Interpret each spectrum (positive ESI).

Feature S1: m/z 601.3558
main peaks [20-100%] | 84.0809 [C5H10N+]; 100.0393 [C4H6NO2+]; 102.0914 [C5H12NO+]; 165.1024 [C9H13N2O+]; 183.1129 [C9H15N2O2+]; 201.1234 [C9H17N2O3+]; 401.2397 [C18H33N4O6+]
other peaks [0-20%] | 137.1074 [C8H13N2+]; 138.0914 [C8H12NO+]; 154.0863 [C8H12NO2+]; 166.0863 [C9H12NO2+]; 168.1019 [C9H14NO2+]; 283.1291 [C13H19N2O5+]; 601.3563 [precursor]
Call: C27H48N6O9, seen as [M+H]+. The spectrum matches deferrioxamine E, O=C1CCC(=O)N(O)CCCCCNC(=O)CCC(=O)N(O)CCCCCNC(=O)CCC(=O)N(O)CCCCCN1 (MSI level 2). Eluted at 3.0 min.

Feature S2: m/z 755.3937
main peaks [20-100%] | 70.0655 [C4H8N+]; 86.0966 [C5H12N+]; 212.1032 [C9H14N3O3+]; 229.1550 [C11H21N2O3+]; 440.2509
other peaks [0-20%] | 115.0868; 125.0712; 167.0817 [C8H11N2O2+]; 183.1497 [C10H19N2O+]; 184.1082 [C8H14N3O2+]; 195.0765 [C9H11N2O3+]; 309.1448 [C15H21N2O5+]
Call: Likely formula C33H54N8O12 ([M+H]+, ion C33H55N8O12+). Eluted at 3.1 min.
Candidates for C33H54N8O12 [M+H]+, with the chance of each: CCC(C)C(NC(=O)C1CCCN1C(=O)C(CC(N)=O)NC(=O)C1CCCN1C(=O)C(NC(=O)C(CC(=O)O)NC(=O)C(N)CO)C(C)CC)C(=O)O (in silico) 0.10 | something else 0.90

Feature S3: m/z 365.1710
main peaks [20-100%] | 58.0657 [C3H8N+]; 120.0809 [C8H10N+]; 126.0914 [C7H12NO+]; 166.0864 [C9H12NO2+]; 319.1656 [C17H23N2O4+ loss of CH2O2]
other peaks [0-20%] | 110.0602 [C6H8NO+]; 128.0707 [C6H10NO2+]; 132.0808 [C9H10N+]; 146.0965 [C10H12N+]; 156.0655 [C7H10NO3+]; 192.1019 [C11H14NO2+]; 203.1183 [C12H15N2O+]; 273.1598 [C16H21N2O2+ loss of C2H4O4]; 275.1393 [C15H19N2O3+ loss of C3H6O3]
Call: Likely formula C18H24N2O6 ([M+H]+, ion C18H25N2O6+). Eluted at 3.2 min.

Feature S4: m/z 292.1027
main peaks [20-100%] | 60.0449 [C2H6NO+]; 121.0285 [C7H5O2+]; 151.0391 [C8H7O3+]; 167.0340 [C8H7O4+]; 179.0340 [C9H7O4+]; 197.0446 [C9H9O5+ loss of C2H9NO3]; 274.0923 [C11H16NO7+ loss of H2O]
other peaks [0-20%] | 103.0390 [C4H7O3+]; 123.0440 [C7H7O2+]; 150.0551 [C8H8NO2+]; 196.0606 [C9H10NO4+ loss of C2H8O4]; 214.0711 [C9H12NO5+ loss of C2H6O3]; 232.0819 [C9H14NO6+ loss of C2H4O2]; 292.1027 [precursor]
Call: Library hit: N-acetylneuraminate; C11H19NO9; [M+H-H2O]+; CC(O)=NC1C(O)CC(O)(C(=O)O)OC1C(O)C(O)CO. Stereochemistry is not determined. Eluted at 3.2 min.

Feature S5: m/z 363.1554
main peaks [20-100%] | 70.0655 [C4H8N+]; 170.0813 [C8H12NO3+]; 198.0762 [C9H12NO4+]
other peaks [0-20%] | 101.0234 [C4H5O3+]; 116.0707 [C5H10NO2+]; 120.0809 [C8H10N+]; 345.1447 [C18H21N2O5+ loss of H2O]
Call: Likely formula C18H22N2O6 ([M+H]+, ion C18H23N2O6+). Likely class: Carboxylic acids and derivatives. Eluted at 3.2 min.
Candidates for C18H22N2O6 [M+H]+, with the chance of each: O=C(O)CCC(=O)N1CCCC1C(=O)NC(Cc1ccccc1)C(=O)O (in silico) 0.19 | O=C(O)CCC(=O)NC(Cc1ccccc1)C(=O)N1CCCC1C(=O)O (in silico) 0.03 | something else 0.78

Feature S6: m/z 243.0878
main peaks [20-100%] | 243.0880 [precursor]
other peaks [0-20%] | 84.0445; 86.0966; 102.0551; 172.0871 [C10H10N3+ loss of C2HNO2]; 174.1030; 190.0977; 198.0665 [C11H8N3O+ loss of CH3NO]; 200.0820 [C11H10N3O+ loss of HNCO]; 215.1389; 216.0771 [C11H10N3O2+ loss of HCN]; 218.0928
Call: Level 2: lumichrome | C12H10N4O2 | [M+H]+ | Cc1cc2nc3nc(O)nc(O)c3nc2cc1C. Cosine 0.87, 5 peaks. Eluted at 3.3 min.

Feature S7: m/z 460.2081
main peaks [20-100%] | 70.0655 [C4H8N+]; 170.0813 [C8H12NO3+]; 198.0762 [C9H12NO4+]
other peaks [0-20%] | 116.0707 [C5H10NO2+]; 345.1446 [C18H21N2O5+]
Call: Likely formula C23H29N3O7 ([M+H]+, ion C23H30N3O7+). Eluted at 3.4 min.
Candidates for C23H29N3O7 [M+H]+, with the chance of each: O=C(O)CCC(=O)N1CCCC1C(=O)NC(Cc1ccccc1)C(=O)N1CCCC1C(=O)O (in silico) 0.19 | something else 0.81

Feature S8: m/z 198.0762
main peaks [20-100%] | 70.0655 [C4H8N+]; 198.0763 [precursor]
other peaks [0-20%] | 55.0184 [C3H3O+]; 101.0236 [C4H5O3+ loss of C5H7NO]; 114.0550 [C5H8NO2+ loss of C4H4O2]; 116.0706 [C5H10NO2+ loss of C4H2O2]; 124.0758 [C7H10NO+ loss of C2H2O3]; 152.0708 [C8H10NO2+ loss of CH2O2]; 170.0813 [C8H12NO3+ loss of CO]
Call: Composition C9H12NO4+; not identified further. Eluted at 3.4 min.

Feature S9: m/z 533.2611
main peaks [20-100%] | 72.0812 [C4H10N+]; 116.0708 [C5H10NO2+]; 120.0809 [C8H10N+]; 187.1080 [C8H15N2O3+]; 220.0972 [C12H14NO3+]; 248.0921 [C13H14NO4+]; 347.1608 [C18H23N2O5+]
other peaks [0-20%] | 55.0548; 70.0655 [C4H8N+]; 319.1657; 418.1980 [C21H28N3O6+]
Call: Likely formula C26H36N4O8 ([M+H]+, ion C26H37N4O8+). Eluted at 3.4 min.
Candidates for C26H36N4O8 [M+H]+, with the chance of each: CC(NC(=O)C(NC(=O)C(Cc1ccccc1)NC(=O)CCC(=O)O)C(C)C)C(=O)N1CCCC1C(=O)O (in silico) 0.21 | something else 0.79

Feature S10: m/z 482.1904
main peaks [20-100%] | 188.0684 [C9H11NNaO2+]; 285.1213 [C14H18N2NaO3+]; 382.1742 [C19H25N3NaO4+]; 482.1906 [precursor]
other peaks [0-20%] | 70.0655; 138.0527 [C5H9NNaO2+]; 198.0527 [C10H9NNaO2+]; 385.1372 [C18H22N2NaO6+ loss of C5H7NO]
Call: Likely formula C23H29N3O7 ([M+Na]+, ion C23H29N3NaO7+). Eluted at 3.4 min.
Candidates for C23H29N3O7 [M+Na]+, with the chance of each: O=C(O)CCC(=O)N1CCCC1C(=O)NC(Cc1ccccc1)C(=O)N1CCCC1C(=O)O (in silico) 0.17 | something else 0.83

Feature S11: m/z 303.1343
main peaks [20-100%] | 82.0654 [C5H8N+]; 84.0810 [C5H10N+]; 128.0707 [C6H10NO2+]; 240.1022 [C15H14NO2+ loss of CH5NO2]; 303.1344 [precursor]
other peaks [0-20%] | 55.0547; 60.0449 [C2H6NO+]; 86.0966 [C5H12N+]; 100.0757; 130.0862 [C6H12NO2+]; 159.0443 [C10H7O2+]; 174.0551 [C10H8NO2+]; 242.1176 [C15H16NO2+ loss of CH3NO2]; 258.1134 [C15H16NO3+ loss of CH3NO]
Call: Composition C16H19N2O4+; not identified further. Eluted at 3.4 min.

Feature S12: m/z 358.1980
main peaks [20-100%] | 86.0966 [C5H12N+]; 110.0238 [C5H4NO2+]; 130.0865 [C6H12NO2+]; 166.0865 [C9H12NO2+]; 212.0920 [C10H14NO4+]; 299.1606 [C14H23N2O5+ loss of C2H5NO]
other peaks [0-20%] | 69.0702 [C5H9+]; 132.1024 [C6H14NO2+]; 140.0706 [C7H10NO2+]; 182.0812 [C9H12NO3+]; 199.1080 [C9H15N2O3+]; 253.1547 [C13H21N2O3+]; 295.1658 [C15H23N2O4+ loss of CH5NO2]; 341.1714 [C16H25N2O6+ loss of NH3]
Call: Likely formula C16H27N3O6 ([M+H]+, ion C16H28N3O6+). Eluted at 3.4 min.

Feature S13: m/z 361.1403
main peaks [20-100%] | 255.1131 [C15H15N2O2+]; 273.1238 [C15H17N2O3+ loss of C3H4O3]; 283.1081 [C16H15N2O3+ loss of C2H6O3]; 301.1188 [C16H17N2O4+ loss of C2H4O2]; 315.1345 [C17H19N2O4+ loss of CH2O2]; 333.1451 [C17H21N2O5+ loss of CO]; 343.1292 [C18H19N2O5+ loss of H2O]; 361.1383 [precursor]
other peaks [0-20%] | 70.0656 [C4H8N+]; 72.0812 [C4H10N+]; 86.0966 [C5H12N+]; 227.1185 [C14H15N2O+]; 297.1240 [C17H17N2O3+ loss of CH2O2 + H2O]; 299.1400 [C17H19N2O3+ loss of CH2O3]
Call: Likely formula C18H20N2O6 ([M+H]+, ion C18H21N2O6+). Eluted at 3.5 min.
Candidates for C18H20N2O6 [M+H]+, with the chance of each: CC1=C(CCC(=O)O)C(=Cc2[nH]c(C=O)c(C)c2CCC(=O)O)NC1=O (in silico) 0.09 | Cc1c(-c2[nH]c(C=O)c(CCC(=O)O)c2C)[nH]c(C=O)c1CCC(=O)O (in silico) 0.03 | Cc1c(C=O)[nH]c(-c2[nH]c(C=O)c(C)c2CCC(=O)O)c1CCC(=O)O (in silico) 0.03 | something else 0.85

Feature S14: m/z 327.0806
main peaks [20-100%] | 242.0637 [C14H12NOS+ loss of C3H3NO2]; 250.0866 [C16H12NO2+ loss of CH3NOS]; 254.1057 [C15H14N2O2+•]; 285.0695 [C15H13N2O2S+ loss of C2H2O]; 293.0928 [C17H13N2O3+ loss of H2S]; 310.0536 [C17H12NO3S+ loss of NH3]; 327.0805 [precursor]
other peaks [0-20%] | 225.0792 [C14H11NO2+•]; 253.0973 [C15H13N2O2+ loss of C2H2OS]; 256.0431 [C14H10NO2S+ loss of C3H5NO]; 269.0511 [C15H11NO2S+•]; 282.0588 [C16H12NO2S+ loss of CH3NO]; 284.0742 [C16H14NO2S+ loss of HNCO]; 298.0537 [C16H12NO3S+ loss of CH3N]
Call: Likely formula C17H14N2O3S ([M+H]+, ion C17H15N2O3S+). Eluted at 3.5 min.

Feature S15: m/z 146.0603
main peaks [20-100%] | 76.0219; 118.0653 [C8H8N+ loss of CO]; 146.0598 [precursor]
other peaks [0-20%] | 91.0543 [C7H7+ loss of C2HNO]; 118.0324
Call: Composition C9H8NO+; not identified further. Eluted at 3.5 min.

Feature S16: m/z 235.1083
main peaks [20-100%] | 189.1024 [C11H13N2O+ loss of CH2O2]; 199.0868 [C12H11N2O+ loss of 2 H2O]; 217.0975 [C12H13N2O2+ loss of H2O]
other peaks [0-20%] | 70.0655 [C4H8N+]; 161.1077 [C10H13N2+ loss of C2H2O3]; 172.0758 [C11H10NO+ loss of CH5NO2]; 235.1077 [precursor]
Call: Likely formula C12H14N2O3 ([M+H]+, ion C12H15N2O3+). Eluted at 3.5 min.
Candidates for C12H14N2O3 [M+H]+, with the chance of each: 2-[(2-oxopiperidin-3-yl)amino]benzoic acid, O=C(O)c1ccccc1NC1CCCNC1=O 0.07 | Kleboxymycin, O=C1c2cccc(O)c2NC(O)C2CCCN12 0.03 | something else 0.90

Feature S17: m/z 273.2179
main peaks [20-100%] | 84.0810 [C5H10N+]; 210.1855 [C13H24NO+ loss of CH5NO2]; 273.2175 [precursor]
other peaks [0-20%] | 57.0704 [C4H9+]; 129.1025; 130.0864 [C6H12NO2+]; 147.1129 [C6H15N2O2+]; 227.2115
Call: Likely formula C14H28N2O3 ([M+H]+, ion C14H29N2O3+). Eluted at 3.5 min.
Candidates for C14H28N2O3 [M+H]+, with the chance of each: N(6)-(Octanoyl)lysine, CCCCCCCC(=O)NCCCCC(N)C(=O)O 0.30 | Lys-C8:0, CCCCCCCC(=O)NC(CCCCN)C(=O)O 0.15 | something else 0.55

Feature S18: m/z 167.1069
main peaks [20-100%] | 83.0493 [C5H7O+ loss of C5H8O]; 84.9599; 93.0700 [C7H9+ loss of C3H6O2]; 107.0856 [C8H11+ loss of C2H4O2]; 121.0843; 139.1119 [C9H15O+ loss of CO]; 167.1066 [precursor]
other peaks [0-20%] | 67.0546 [C5H7+]; 69.0702 [C5H9+ loss of C5H6O2]; 79.0545 [C6H7+ loss of C4H8O2]; 81.0701 [C6H9+ loss of C4H6O2]; 97.0649 [C6H9O+ loss of C4H6O]; 121.1012 [C9H13+ loss of CH2O2]; 149.0236
Call: Composition C10H15O2+; not identified further. Eluted at 3.5 min.

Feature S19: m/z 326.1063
main peaks [20-100%] | 117.0700 [C9H9+]; 118.0322 [C4H8NOS+]; 145.0650 [C10H9O+]; 220.0793 [C12H14NOS+]
other peaks [0-20%] | 76.0218 [C2H6NS+]; 84.0446 [C4H6NO+]; 122.0272 [C3H8NO2S+]; 130.0499 [C5H8NO3+]; 146.0272 [C5H8NO2S+]; 161.0421 [C10H9S+]; 163.0754 [C10H11O2+]; 203.0526 [C12H11OS+]; 262.0895 [C14H16NO2S+ loss of CH2O2 + H2O]; 280.1007 [C14H18NO3S+ loss of CH2O2]
Call: Likely formula C15H19NO5S ([M+H]+, ion C15H20NO5S+). Eluted at 3.5 min.

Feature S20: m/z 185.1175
main peaks [20-100%] | 69.0339 [C4H5O+]; 69.0703 [C5H9+]; 71.0859 [C5H11+]; 79.0545 [C6H7+]; 83.0494 [C5H7O+]; 139.1119 [C9H15O+ loss of CH2O2]; 143.1068 [C8H15O2+ loss of C2H2O]
other peaks [0-20%] | 55.0548 [C4H7+]; 93.0700 [C7H9+ loss of C3H8O3]; 97.0650 [C6H9O+ loss of C4H8O2]; 99.0805 [C6H11O+ loss of C4H6O2]; 107.0856 [C8H11+ loss of C2H6O3]; 167.1069 [C10H15O2+ loss of H2O]; 185.1176 [precursor]
Call: Composition C10H17O3+; not identified further. Eluted at 3.5 min.

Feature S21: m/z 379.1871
main peaks [20-100%] | 58.0656 [C3H8N+]; 120.0808 [C8H10N+]; 140.1070 [C8H14NO+]; 166.0864 [C9H12NO2+]; 171.0564 [C10H7N2O+]; 173.0233; 203.0704 [C12H11O3+]; 231.0654 [C13H11O4+]; 289.1549 [C16H21N2O3+ loss of C3H6O3]; 333.1811 [C18H25N2O4+ loss of CH2O2]
other peaks [0-20%] | 124.0758 [C7H10NO+]; 185.0598 [C12H9O2+]; 189.0547 [C11H9O3+]; 192.1019 [C11H14NO2+]
Call: Best ion formula, uncertain: C19H27N2O6+. Eluted at 3.6 min.

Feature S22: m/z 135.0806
main peaks [20-100%] | 57.0340 [C3H5O+ loss of C6H6]; 117.0700 [C9H9+ loss of H2O]; 135.0806 [precursor]
other peaks [0-20%] | 91.0543 [C7H7+ loss of C2H4O]; 93.0700 [C7H9+ loss of C2H2O]; 115.0544
Call: Best ion formula, uncertain: C9H11O+. Possibly formed in the source. Eluted at 3.6 min.

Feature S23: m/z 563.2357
main peaks [20-100%] | 86.0966 [C5H12N+]; 120.0809 [C8H10N+]; 220.0972 [C12H14NO3+]; 248.0921 [C13H14NO4+]
other peaks [0-20%] | 70.0655 [C4H8N+]; 101.0232; 203.0669; 317.1135; 432.1414 [C26H20F2NO3+]
Call: Formula C32H32F2N2O5 ([M+H]+), rings plus double bonds: 17. No structure assigned. Eluted at 3.6 min.

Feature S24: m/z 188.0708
main peaks [20-100%] | 146.0602 [C9H8NO+ loss of C2H2O]; 160.0759 [C10H10NO+ loss of CO]; 188.0708 [precursor]
other peaks [0-20%] | 118.0654 [C8H8N+ loss of C3H2O2]; 130.0653 [C9H8N+ loss of C2H2O2]; 144.0809 [C10H10N+ loss of CO2]; 145.0525; 160.1114; 170.0601 [C11H8NO+ loss of H2O]; 174.0552 [C10H8NO2+ loss of CH2]
Call: Composition C11H10NO2+; not identified further. Eluted at 3.6 min.

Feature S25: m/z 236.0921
main peaks [20-100%] | 72.0811 [C4H10N+]; 236.0921 [precursor]
other peaks [0-20%] | 55.0548; 91.0543 [C7H7+]; 118.0863; 120.0809; 162.0915 [C10H12NO+ loss of C2H2O3]; 190.0867; 190.1227; 192.1016 [C11H14NO2+ loss of CO2]; 208.0968 [C11H14NO3+ loss of CO]
Call: Best ion formula, uncertain: C12H14NO4+. Eluted at 3.7 min.

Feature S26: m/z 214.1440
main peaks [20-100%] | 70.0655 [C4H8N+]; 116.0707 [C5H10NO2+ loss of C6H10O]
other peaks [0-20%] | 71.0859 [C5H11+]; 72.0812 [C4H10N+]; 86.0966 [C5H12N+]; 99.0805 [C6H11O+]; 168.0843; 168.1387 [C10H18NO+ loss of CH2O2]; 214.1439 [precursor]
Call: Composition C11H20NO3+; not identified further. Likely class: Carboxylic acids and derivatives. Possibly formed in the source. Eluted at 3.7 min.

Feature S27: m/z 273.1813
main peaks [20-100%] | 84.0446 [C4H6NO+]; 129.0660 [C5H9N2O2+]; 130.0500 [C5H8NO3+ (*C(CCC(N)=O)C(=O)O)]; 147.0766 [C5H11N2O3+ (*NC(CCC(N)=O)C(=O)O)]
other peaks [0-20%] | 57.0704 [C4H9+ (*CCCC)]; 83.0607 [C4H7N2+]; 101.0709 [C4H9N2O+]; 127.1119 [C8H15O+ (*C(=O)CCCCCCC)]; 144.1384 [C8H18NO+ (*NC(=O)CCCCCCC)]; 273.1831 [precursor]
Call: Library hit: CCCCCCCC(=O)NC(CCC(N)=O)C(=O)O; C13H24N2O4; [M+H]+. Eluted at 3.7 min.

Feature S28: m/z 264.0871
main peaks [20-100%] | 84.0446 [C4H6NO+]; 102.0551 [C4H8NO2+]; 107.0492 [C7H7O+]
other peaks [0-20%] | 70.0655 [C4H8N+]; 236.0928 [C12H14NO4+ loss of CO]
Call: Best ion formula, uncertain: C13H14NO5+. Eluted at 3.7 min.
Candidates for C13H15NO6 [M+H-H2O]+, with the chance of each: 4-Hydroxyphenylacetylglutamate, O=C(O)CCC(NC(=O)Cc1ccc(O)cc1)C(=O)O 0.12 | something else 0.88

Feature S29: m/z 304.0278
main peaks [20-100%] | 258.0222 [C13H8NO3S+ loss of CH2O2]; 286.0172 [C14H8NO4S+ loss of H2O]; 304.0277 [precursor]
other peaks [0-20%] | 240.0112
Call: Likely formula C14H9NO5S ([M+H]+, ion C14H10NO5S+). Eluted at 3.7 min.

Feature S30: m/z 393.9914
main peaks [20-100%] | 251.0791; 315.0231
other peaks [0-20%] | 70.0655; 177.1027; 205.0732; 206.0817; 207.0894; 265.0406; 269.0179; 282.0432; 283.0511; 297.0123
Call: No annotation. Eluted at 3.8 min.

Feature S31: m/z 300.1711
main peaks [20-100%] | 163.1232 [C10H15N2+]; 237.1024 [C15H13N2O+ loss of C2H9NO]; 239.1547 [C16H19N2+ loss of CH3NO2]; 256.1811 [C16H22N3+ loss of CO2]; 265.1335 [C17H17N2O+ loss of H2O + NH3]; 283.1446 [C17H19N2O2+ loss of NH3]; 300.1707 [precursor]
other peaks [0-20%] | 84.0810 [C5H10N+]; 120.0808 [C8H10N+]; 129.1022 [C6H13N2O+]; 135.0918 [C8H11N2+]; 147.1039; 211.1234 [C14H15N2+ loss of C3H7NO2]; 282.1614
Call: Likely formula C17H21N3O2 ([M+H]+, ion C17H22N3O2+). Eluted at 3.8 min.

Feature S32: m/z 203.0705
main peaks [20-100%] | 145.0649 [C10H9O+ loss of C2H2O2]; 147.0805 [C10H11O+ loss of C2O2]; 157.0650 [C11H9O+ loss of CH2O2]; 175.0756 [C11H11O2+ loss of CO]; 203.0702 [precursor]
other peaks [0-20%] | 85.0285 [C4H5O2+]; 91.0543 [C7H7+]; 107.0491 [C7H7O+ loss of C5H4O2]; 117.0699 [C9H9+ loss of C3H2O3]; 119.0857 [C9H11+ loss of C3O3]; 129.0699 [C10H9+ loss of C2H2O3]; 131.0490 [C9H7O+ loss of C3H4O2]; 133.0646 [C9H9O+ loss of C3H2O2]; 185.0597 [C12H9O2+ loss of H2O]
Call: Composition C12H11O3+; not identified further. Eluted at 3.8 min.

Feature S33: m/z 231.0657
main peaks [20-100%] | 133.0285 [C8H5O2+ loss of C5H6O2]; 173.0235; 185.0598 [C12H9O2+ loss of CH2O2]; 189.0547 [C11H9O3+ loss of C2H2O]; 203.0704 [C12H11O3+ loss of CO]; 231.0653 [precursor]
other peaks [0-20%] | 70.0654; 98.0363; 145.0650 [C10H9O+ loss of C3H2O3]; 147.0806 [C10H11O+ loss of C3O3]; 157.0650 [C11H9O+ loss of C2H2O3]; 171.0440 [C11H7O2+ loss of C2H4O2]; 175.0755 [C11H11O2+ loss of C2O2]; 213.0541 [C13H9O3+ loss of H2O]
Call: Composition C13H11O4+; not identified further. Eluted at 3.8 min.

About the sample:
Study organism: Bacteria
Mass spectrometer: Q Exactive
Strain: JB182
Treatment: iron added
Title: Cheese culture extracts 20190516
Tags: cheese, bacteria, siderophore
Repository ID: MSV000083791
